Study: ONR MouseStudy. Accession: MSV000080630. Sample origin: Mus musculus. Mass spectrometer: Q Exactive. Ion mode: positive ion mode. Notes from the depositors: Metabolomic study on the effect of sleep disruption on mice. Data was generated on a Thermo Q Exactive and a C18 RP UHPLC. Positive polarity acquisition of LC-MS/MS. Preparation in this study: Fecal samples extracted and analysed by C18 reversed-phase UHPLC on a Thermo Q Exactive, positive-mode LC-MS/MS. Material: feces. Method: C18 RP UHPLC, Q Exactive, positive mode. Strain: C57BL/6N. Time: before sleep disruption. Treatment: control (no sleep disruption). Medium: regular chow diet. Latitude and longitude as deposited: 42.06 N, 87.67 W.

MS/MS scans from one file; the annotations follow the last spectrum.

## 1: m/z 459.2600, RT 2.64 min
70.0655[22%] C4H8N+
72.0811[14%] C4H10N+
84.0809[14%] C5H10N+
86.0965[37%] C5H12N+
110.0714[7%] C5H8N3+
116.0706[7%] C5H10NO2+
120.0809[10%] C8H10N+
140.0685[6%] C5H8N4O+•
150.0583[6%]
459.2568[100%] C24H35N4O5+ (precursor)
## 2: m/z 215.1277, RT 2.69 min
91.0542[19%] C7H7+
105.0699[10%] C8H9+
107.0855[15%] C8H11+
109.1012[32%] C8H13+
133.1011[100%]
134.1044[12%]
151.1117[62%] C10H15O+
161.0961[19%]
179.1066[17%]
215.1278[36%] C11H19O4+ (precursor)
## 3: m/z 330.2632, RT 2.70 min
69.0702[9%] C5H9+
70.0655[8%] C4H8N+
84.0809[19%] C5H10N+
86.0965[15%] C5H12N+
95.0855[8%] C7H11+
144.1019[13%] C7H14NO2+
294.1711[8%]
294.2418[18%] C18H32NO2+
312.2521[25%] C18H34NO3+
330.2634[100%] C18H36NO4+ (precursor)

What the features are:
1 (459.2600): The ion is C24H35N4O5+. Another ion of the same compound would help confirm this.
2 (215.1277): Tentative: 2-Undecenedioic acid (C11H18O4, [M+H]+), C(=CCCCCCCCC(=O)O)C(=O)O, or a close isomer.
3 (330.2632): The ion is C18H36NO4+.
